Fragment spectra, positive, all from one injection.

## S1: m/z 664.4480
87.044:17 C4H7O2+
89.060:100 C4H9O2+
131.070:5 C6H11O3+
133.086:65
177.112:12
221.139:3
664.449:10 C30H66NO14+ precursor
Call: Ion C30H66NO14+, likely [M+NH4]+ of C30H62O14; structure open. Likely class: Organooxygen compounds. Confidence 0.96. It comes off at 5.0 min.

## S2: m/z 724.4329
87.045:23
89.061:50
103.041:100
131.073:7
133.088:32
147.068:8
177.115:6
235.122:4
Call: No annotation. It comes off at 5.0 min.

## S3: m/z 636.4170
87.044:22 C4H7O2+
89.059:100 C4H9O2+
131.070:6 C6H11O3+
133.086:66
175.097:4
177.112:14
221.139:4
Call: Ion C28H62NO14+, likely [M+NH4]+ of C28H58O14; structure open. Likely class: Organooxygen compounds. Confidence 0.93. It comes off at 5.0 min.
Ranked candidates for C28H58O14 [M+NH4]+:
  0.19 CCOCCOCCOCCOCCOCCOCCOCCOCCOCCOCCOCCOCCOCCO
  0.13 OCCOCCOCCOCCOCCOCCOCCCCOCCOCCOCCOCCOCCOCCO (in silico)
  0.68 other

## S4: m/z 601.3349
86.096:27 C5H12N+
120.081:19 C8H10N+
217.134:100 C13H17N2O+
226.119:30 C10H16N3O3+
227.103:29 C10H15N2O4+
242.150:25 C11H20N3O3+
245.129:99 C14H17N2O2+
358.212:38 C20H28N3O3+
375.239:14 C20H31N4O3+
486.270:40 C25H36N5O5+
Call: Ion C30H45N6O7+, likely [M+H]+ of C30H44N6O7; structure open. Likely class: Polypeptides. Confidence 1.00. It comes off at 5.0 min.

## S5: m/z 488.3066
87.044:18 C4H7O2+
89.060:22 C4H9O2+
101.060:5 C5H9O2+
103.039:100 C4H7O3+
103.075:5 C5H11O2+
116.071:3
117.055:10 C5H9O3+
133.086:10
147.065:6 C6H11O4+
147.102:4 C7H15O3+
Call: Ion C21H46NO11+, likely [M+NH4]+ of C21H42O11; structure open. Likely class: Carboxylic acids and derivatives. Confidence 0.99. It comes off at 5.0 min.
Ranked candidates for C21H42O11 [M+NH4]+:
  0.10 CCOC(=O)COCCOCCOCCOCCOCCOCCOCCOCCOC
  0.05 CCOCCOCCOCCOCCOCCOCCOCCOCCOCC(=O)OC
  0.04 CC(C)(C)OC(=O)COCCOCCOCCOCCOCCOCCOCCOCO (in silico)
  0.81 other

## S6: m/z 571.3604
98.060:26 C5H8NO+
120.081:34 C8H10N+
169.134:100 C9H17N2O+
197.128:60 C10H17N2O2+
217.134:59 C13H17N2O+
245.129:67 C14H17N2O2+
342.181:32 C19H24N3O3+
375.239:35 C20H31N4O3+
455.265:29 C25H35N4O4+
472.292:86 C25H38N5O4+
Call: Composition C30H47N6O5+; not identified further. Likely class: Polypeptides. Confidence 1.00. It comes off at 5.0 min.

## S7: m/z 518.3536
87.044:11 C4H7O2+
89.060:100 C4H9O2+
101.060:6 C5H9O2+
103.075:8 C5H11O2+
133.086:60
147.102:12 C7H15O3+
177.112:12
191.128:5 C9H19O4+
235.154:4
501.326:4
Call: Ion C23H52NO11+, likely [M+NH4]+ of C23H48O11; structure open. Likely class: Organooxygen compounds. Confidence 0.97. It comes off at 5.0 min.

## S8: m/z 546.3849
87.044:12 C4H7O2+
89.059:100 C4H9O2+
101.059:6 C5H9O2+
103.075:9 C5H11O2+
133.086:58
147.101:13 C7H15O3+
177.112:13
191.128:6 C9H19O4+
235.155:5 C11H23O5+
546.386:6 C25H56NO11+ precursor
Call: Ion C25H56NO11+, likely [M+NH4]+ of C25H52O11; structure open. Likely class: Organooxygen compounds. Confidence 0.94. It comes off at 5.0 min.
Ranked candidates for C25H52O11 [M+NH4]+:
  0.11 CC(CO)OCC(C)OCC(C)OCC(C)OCC(C)OCCOCCOCCOCCOCCO (in silico)
  0.05 CC(O)COC(C)COC(C)COC(C)COC(C)COCCOCCOCCOCCOCCO (in silico)
  0.84 other

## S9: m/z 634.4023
84.081:4
87.044:25 C4H7O2+
89.060:98 C4H9O2+
101.060:100 C5H9O2+
103.039:39 C4H7O3+
131.070:6 C6H11O3+
133.086:58
145.086:6 C7H13O3+
177.113:12
634.405:4 C28H60NO14+ precursor
Call: Ion C28H60NO14+, likely [M+NH4]+ of C28H56O14; structure open. Likely class: Carboxylic acids and derivatives. Confidence 0.94. It comes off at 5.1 min.
Ranked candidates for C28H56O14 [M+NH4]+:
  0.34 CC(C)(C)OC(=O)COCCOCCOCCOCCOCCOCCOCCOCCOCCOCCOCCO
  0.12 COC(=O)COCCOCCOCCOCCOCCOCCOCCOCCOCCOCCOCCOC(C)C
  0.05 CCOCCOCCOCCOCCOCCOCCOCCOCCOCCOCCOCCOCCC(=O)OC
  0.49 other

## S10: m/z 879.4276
133.060:23 C4H9N2O3+
216.098:17 C8H14N3O4+
233.128:92 C13H17N2O2+
244.093:100 C9H14N3O5+
261.123:78 C14H17N2O3+
279.134:15 C14H19N2O4+
376.187:84
391.162:52
504.245:29
764.362:14
Call: Ion C43H59N8O12+, likely [M+H]+ of C43H58N8O12; structure open. Confidence 0.95. It comes off at 5.1 min.

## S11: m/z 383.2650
87.044:11 C4H7O2+
89.060:100 C4H9O2+
101.060:16 C5H9O2+
103.075:36 C5H11O2+
133.086:24
147.102:22 C7H15O3+
Call: Ion C18H39O8+, likely [M+H]+ of C18H38O8; structure open. Likely class: Organooxygen compounds. Confidence 0.96. It comes off at 5.1 min.

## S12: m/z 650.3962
87.044:15 C4H7O2+
89.060:31 C4H9O2+
90.063:5
103.039:100 C4H7O3+
104.042:16
131.070:4 C6H11O3+
133.086:18
134.089:4
147.065:8 C6H11O4+
235.118:4
Call: Ion C28H60NO15+, likely [M+NH4]+ of C28H56O15; structure open. Likely class: Carboxylic acids and derivatives. Confidence 0.97. It comes off at 5.1 min.
Ranked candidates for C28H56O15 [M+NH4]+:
  0.06 CCOC(=O)COCCOCCOCCOCCOCCOCCOCCOCCOCCOCCOCCOCCO (in silico)
  0.04 COC(=O)CCOCCOCCOCCOCCOCCOCCOCCOCCOCCOCCOCCOCCO
  0.90 other

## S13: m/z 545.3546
87.044:19 C4H7O2+
89.060:100 C4H9O2+
101.060:4 C5H9O2+
103.075:5 C5H11O2+
131.070:3
133.086:48
147.102:6 C7H15O3+
177.113:7
Call: Composition C25H53O12+; not identified further. Likely class: Organooxygen compounds. Confidence 0.96. It comes off at 5.1 min.

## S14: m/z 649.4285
86.096:24 C5H12N+
98.060:21 C5H8NO+
126.055:14 C6H8NO2+
183.149:42 C10H19N2O+
211.144:31 C11H19N2O2+
308.197:12 C16H26N3O3+
342.239:22 C17H32N3O4+
439.292:100 C22H39N4O5+
536.343:39 C27H46N5O6+
649.427:23 C33H57N6O7+ precursor
Call: Ion C33H57N6O7+, likely [M+H]+ of C33H56N6O7; structure open. Likely class: Polypeptides. Confidence 0.98. It comes off at 5.2 min.

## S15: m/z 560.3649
87.044:19 C4H7O2+
89.060:56 C4H9O2+
101.060:100 C5H9O2+
103.039:58 C4H7O3+
103.075:5 C5H11O2+
117.055:12 C5H9O3+
133.086:31
145.086:5 C7H13O3+
147.065:5 C6H11O4+
177.113:6
Call: Ion C25H54NO12+, likely [M+NH4]+ of C25H50O12; structure open. Confidence 0.98. It comes off at 5.2 min.
Ranked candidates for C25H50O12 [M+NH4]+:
  0.23 COCCOCCOCCOCCOCCOCCOCCOCCOCCOCC(=O)OC(C)(C)C
  0.17 CC(C)(C)OC(=O)CCOCCOCCOCCOCCOCCOCCOCCOCCOCCO
  0.06 COC(=O)CCOCCOCCOCCOCCOCCOCCOCCOCCOCCOC(C)C
  0.54 other

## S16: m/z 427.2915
87.044:11 C4H7O2+
89.060:100 C4H9O2+
101.060:8 C5H9O2+
103.075:16 C5H11O2+
133.086:31
147.102:9 C7H15O3+
191.128:3
Call: Ion C20H43O9+, likely [M+H]+ of C20H42O9; structure open. Likely class: Organooxygen compounds. Confidence 0.95. It comes off at 5.2 min.

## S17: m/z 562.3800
87.044:13 C4H7O2+
89.059:100 C4H9O2+
101.059:7 C5H9O2+
103.075:7 C5H11O2+
131.070:3
133.086:59
147.101:9 C7H15O3+
177.112:13
191.128:5 C9H19O4+
Call: Ion C25H56NO12+, likely [M+NH4]+ of C25H52O12; structure open. Likely class: Organooxygen compounds. Confidence 0.98. It comes off at 5.2 min.
Ranked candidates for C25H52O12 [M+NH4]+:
  0.06 CC(C)OCCOCCOCCOCCOCCOCCOCCOCCOCCOCCOCCO
  0.05 CCOCCOCCOCCOCCOCCOCCOCCOCCOCCOCCOCCOC
  0.04 CC(COCCOCCOCCOCCOCCO)OCC(C)OCC(C)OCCOCCOCCO (in silico)
  0.85 other

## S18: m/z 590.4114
87.044:11 C4H7O2+
89.059:100 C4H9O2+
101.059:6 C5H9O2+
103.075:7 C5H11O2+
133.086:60
147.101:10 C7H15O3+
177.112:15
191.128:5 C9H19O4+
235.154:4 C11H23O5+
590.414:6 C27H60NO12+ precursor
Call: Ion C27H60NO12+, likely [M+NH4]+ of C27H56O12; structure open. Likely class: Organooxygen compounds. Confidence 0.94. It comes off at 5.2 min.

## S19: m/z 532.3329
87.044:17 C4H7O2+
89.060:25 C4H9O2+
101.060:4
103.039:100 C4H7O3+
103.075:4 C5H11O2+
117.055:8 C5H9O3+
133.086:13
147.065:7 C6H11O4+
147.102:4
Call: Ion C23H50NO12+, likely [M+NH4]+ of C23H46O12; structure open. Likely class: Carboxylic acids and derivatives. Confidence 1.00. It comes off at 5.2 min.

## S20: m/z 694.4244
87.044:16 C4H7O2+
89.060:35 C4H9O2+
103.039:100 C4H7O3+
117.055:5 C5H9O3+
131.070:5 C6H11O3+
133.086:23
147.065:9 C6H11O4+
177.113:5
235.119:4
Call: Ion C30H64NO16+, likely [M+NH4]+ of C30H60O16; structure open. Likely class: Carboxylic acids and derivatives. Confidence 0.96. It comes off at 5.2 min.
Ranked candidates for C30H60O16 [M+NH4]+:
  0.11 CCOC(=O)COCCOCCOCCOCCOCCOCCOCCOCCOCCOCCOCCOCCOCCO (in silico)
  0.04 COCCOCCOCCOCCOCCOCCOCCOCCOCCOCCOCCOCCOCCOCC(=O)OC
  0.85 other

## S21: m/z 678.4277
87.045:45 C4H7O2+
89.060:100 C4H9O2+
101.060:34 C5H9O2+
103.040:91 C4H7O3+
104.043:10
115.076:10 C6H11O2+
131.071:8
133.087:56
147.066:7
177.114:11
Call: Ion C30H64NO15+, likely [M+NH4]+ of C30H60O15; structure open. Likely class: Carboxylic acids and derivatives. Confidence 0.95. It comes off at 5.2 min.
Ranked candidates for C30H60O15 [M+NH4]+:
  0.16 CC(C)(C)OC(=O)COCCOCCOCCOCCOCCOCCOCCOCCOCCOCCOCCOCCO
  0.08 COC(=O)COCCOCCOCCOCCOCCOCCOCCOCCOCCOCCOCCOCCOC(C)C
  0.76 other

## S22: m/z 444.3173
87.044:10 C4H7O2+
89.060:100 C4H9O2+
101.060:13 C5H9O2+
103.075:29 C5H11O2+
133.086:24
147.102:26 C7H15O3+
161.117:4
191.128:7 C9H19O4+
205.144:5 C10H21O4+
Call: Ion C20H46NO9+, likely [M+NH4]+ of C20H42O9; structure open. Likely class: Organooxygen compounds. Confidence 0.93. It comes off at 5.2 min.

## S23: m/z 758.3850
465.174:6
502.264:3
532.252:14
578.258:15
615.326:8
661.331:5
675.311:100 C36H41F2N6O5+
758.384:97 C41H50F2N7O5+ precursor
Call: Formula only (level 4): C41H49F2N7O5, [M+H]+. It comes off at 5.2 min.

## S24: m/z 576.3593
87.044:15 C4H7O2+
89.060:29 C4H9O2+
103.039:100 C4H7O3+
103.075:3
117.055:12 C5H9O3+
133.086:18
147.065:8 C6H11O4+
177.113:4
Call: Ion C25H54NO13+, likely [M+NH4]+ of C25H50O13; structure open. Confidence 0.99. It comes off at 5.3 min.

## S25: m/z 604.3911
87.044:26 C4H7O2+
89.060:75 C4H9O2+
101.060:100 C5H9O2+
103.039:86 C4H7O3+
103.075:6 C5H11O2+
117.055:17 C5H9O3+
133.086:40
145.086:6 C7H13O3+
147.065:9 C6H11O4+
177.113:9
Call: Ion C27H58NO13+, likely [M+NH4]+ of C27H54O13; structure open. Likely class: Carboxylic acids and derivatives. Confidence 0.94. It comes off at 5.3 min.
Ranked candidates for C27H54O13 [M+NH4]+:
  0.10 COCCOCCOCCOCCOCCOCCOCCOCCOCCOCCOCC(=O)OC(C)(C)C
  0.90 other

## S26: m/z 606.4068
87.044:15 C4H7O2+
89.059:100 C4H9O2+
101.060:5 C5H9O2+
103.075:5 C5H11O2+
131.070:4
133.086:62
147.102:7 C7H15O3+
177.112:12
191.128:4
Call: Ion C27H60NO13+, likely [M+NH4]+ of C27H56O13; structure open. Likely class: Organooxygen compounds. Confidence 0.99. It comes off at 5.3 min.

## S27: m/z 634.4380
87.044:14 C4H7O2+
89.060:100 C4H9O2+
101.060:6 C5H9O2+
103.075:6 C5H11O2+
131.070:4 C6H11O3+
133.086:62
147.102:8 C7H15O3+
177.112:15
191.128:4 C9H19O4+
634.437:8 C29H64NO13+ precursor
Call: Ion C29H64NO13+, likely [M+NH4]+ of C29H60O13; structure open. Likely class: Organooxygen compounds. Confidence 0.94. It comes off at 5.3 min.

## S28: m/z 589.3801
87.044:17 C4H7O2+
89.060:100 C4H9O2+
101.060:6 C5H9O2+
103.075:4 C5H11O2+
131.070:3
133.086:52
147.102:6 C7H15O3+
177.112:9
Call: Composition C27H57O13+; not identified further. Likely class: Organooxygen compounds. Confidence 0.91. It comes off at 5.3 min.

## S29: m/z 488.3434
87.044:12 C4H7O2+
89.060:100 C4H9O2+
101.060:8 C5H9O2+
103.075:20 C5H11O2+
133.086:50
147.102:16 C7H15O3+
177.113:5
191.128:9 C9H19O4+
205.144:4 C10H21O4+
249.171:3
Call: Ion C22H50NO10+, likely [M+NH4]+ of C22H46O10; structure open. Likely class: Organooxygen compounds. Confidence 0.96. It comes off at 5.3 min.
Ranked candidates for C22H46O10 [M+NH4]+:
  0.28 CCCOCCOCCOCCOCCOCCOCCOCCOCCOCCOC
  0.11 COCCOCCOCCOCCOCCOCCOCCOCCOCCOC(C)C
  0.61 other

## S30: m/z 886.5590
117.091:4 C6H13O2+
131.070:11 C6H11O3+
133.086:100
175.097:9 C8H15O4+
177.112:26
221.139:7 C10H21O5+
283.176:4
309.193:4
869.532:4
886.559:8 C39H84NO20+ precursor
Call: Ion C39H84NO20+, likely [M+NH4]+ of C39H80O20; structure open. Likely class: Organooxygen compounds. Confidence 0.90. It comes off at 5.3 min.
Ranked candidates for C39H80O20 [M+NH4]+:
  0.10 COCCOCCOCCOCCOCCOCCOCCOCCOCCOCCOCCOCCOCCOCCOCCOCCOCCOCCOCCO
  0.90 other

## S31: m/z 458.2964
87.044:100 C4H7O2+
89.060:32 C4H9O2+
101.060:11 C5H9O2+
103.039:14 C4H7O3+
103.075:5 C5H11O2+
117.055:58 C5H9O3+
131.070:5 C6H11O3+
133.086:13
147.102:4
161.081:4 C7H13O4+
Call: Ion C20H44NO10+, likely [M+NH4]+ of C20H40O10; structure open. Likely class: Carboxylic acids and derivatives. Confidence 0.99. It comes off at 5.3 min.
Ranked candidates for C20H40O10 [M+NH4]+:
  0.08 CCOC(=O)CCOCCOCCOCCOCCOCCOCCOCCOC
  0.08 CCOCCOCCOCCOCCOCCOCCOCCOCCC(=O)OC
  0.84 other

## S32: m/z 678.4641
87.044:18 C4H7O2+
89.060:100 C4H9O2+
101.060:6 C5H9O2+
103.075:7 C5H11O2+
131.070:5 C6H11O3+
133.086:55
147.102:10 C7H15O3+
177.113:10
191.128:4
678.467:9 C31H68NO14+ precursor
Call: Ion C31H68NO14+, likely [M+NH4]+ of C31H64O14; structure open. Likely class: Organooxygen compounds. Confidence 0.93. It comes off at 5.4 min.

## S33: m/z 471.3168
87.044:13 C4H7O2+
89.060:100 C4H9O2+
101.060:12 C5H9O2+
103.075:18 C5H11O2+
133.086:27
147.102:15 C7H15O3+
191.128:4
Call: Composition C22H47O10+; not identified further. Likely class: Organooxygen compounds. Confidence 0.95. It comes off at 5.4 min.

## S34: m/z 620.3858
87.044:14 C4H7O2+
89.060:31 C4H9O2+
103.039:100 C4H7O3+
117.055:12 C5H9O3+
133.086:19
147.065:8 C6H11O4+
177.113:4
Call: Ion C27H58NO14+, likely [M+NH4]+ of C27H54O14; structure open. Likely class: Carboxylic acids and derivatives. Confidence 0.99. It comes off at 5.4 min.

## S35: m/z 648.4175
87.044:26 C4H7O2+
89.060:72 C4H9O2+
101.060:100 C5H9O2+
103.039:74 C4H7O3+
117.055:12 C5H9O3+
133.086:40
147.065:6 C6H11O4+
147.102:5 C7H15O3+
177.113:7
648.420:5 C29H62NO14+ precursor
Call: Ion C29H62NO14+, likely [M+NH4]+ of C29H58O14; structure open. Likely class: Carboxylic acids and derivatives. Confidence 0.97. It comes off at 5.4 min.
Ranked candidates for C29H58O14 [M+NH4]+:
  0.18 COCCOCCOCCOCCOCCOCCOCCOCCOCCOCCOCCOCC(=O)OC(C)(C)C
  0.10 COC(=O)CCOCCOCCOCCOCCOCCOCCOCCOCCOCCOCCOCCOC(C)C
  0.72 other

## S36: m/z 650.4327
87.044:18 C4H7O2+
89.059:100 C4H9O2+
101.060:5 C5H9O2+
103.075:4 C5H11O2+
131.070:4 C6H11O3+
133.086:63
147.102:6 C7H15O3+
177.112:13
191.128:4
Call: Ion C29H64NO14+, likely [M+NH4]+ of C29H60O14; structure open. Likely class: Organooxygen compounds. Confidence 0.92. It comes off at 5.4 min.

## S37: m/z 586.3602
86.096:48 C5H12N+
98.060:33 C5H8NO+
126.055:14 C6H8NO2+
183.149:100 C10H19N2O+
211.144:67 C11H19N2O2+
252.160:14 C14H22NO3+
308.198:20 C16H26N3O3+
338.197:10
376.224:32
473.276:78 C25H37N4O5+
Call: Ion C31H48N5O6+, likely [M+H]+ of C31H47N5O6; structure open. Likely class: Polypeptides. Confidence 0.96. It comes off at 5.4 min.
Ranked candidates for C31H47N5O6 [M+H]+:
  0.08 CCC(C)C(N)C(=O)N1CCCC1C(=O)N1CCCC1C(=O)NC(CC(C)C)C(=O)NC(Cc1ccccc1)C(=O)O (in silico)
  0.05 CC(C)CC(N)C(=O)N1CCCC1C(=O)N1CCCC1C(=O)NC(CC(C)C)C(=O)NC(Cc1ccccc1)C(=O)O (in silico)
  0.87 other

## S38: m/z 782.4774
87.045:18 C4H7O2+
89.060:39 C4H9O2+
103.040:100 C4H7O3+
117.055:4
131.071:7 C6H11O3+
133.087:33
147.066:9
175.098:4
177.114:8
235.120:6
Call: Ion C34H72NO18+, likely [M+NH4]+ of C34H68O18; structure open. Confidence 0.94. It comes off at 5.4 min.

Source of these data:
Organism or sample type: Burkholderia
MS platform: Orbitrap ID-X
Preparation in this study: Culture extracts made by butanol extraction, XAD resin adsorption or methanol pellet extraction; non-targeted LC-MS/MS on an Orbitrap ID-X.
Medium: M9
Method: Orbitrap ID-X LC-MS/MS
Extract: XAD resin
Data set: Non-targeted LC-MS/MS of culture extract of heterologous lasso peptide production strains
MassIVE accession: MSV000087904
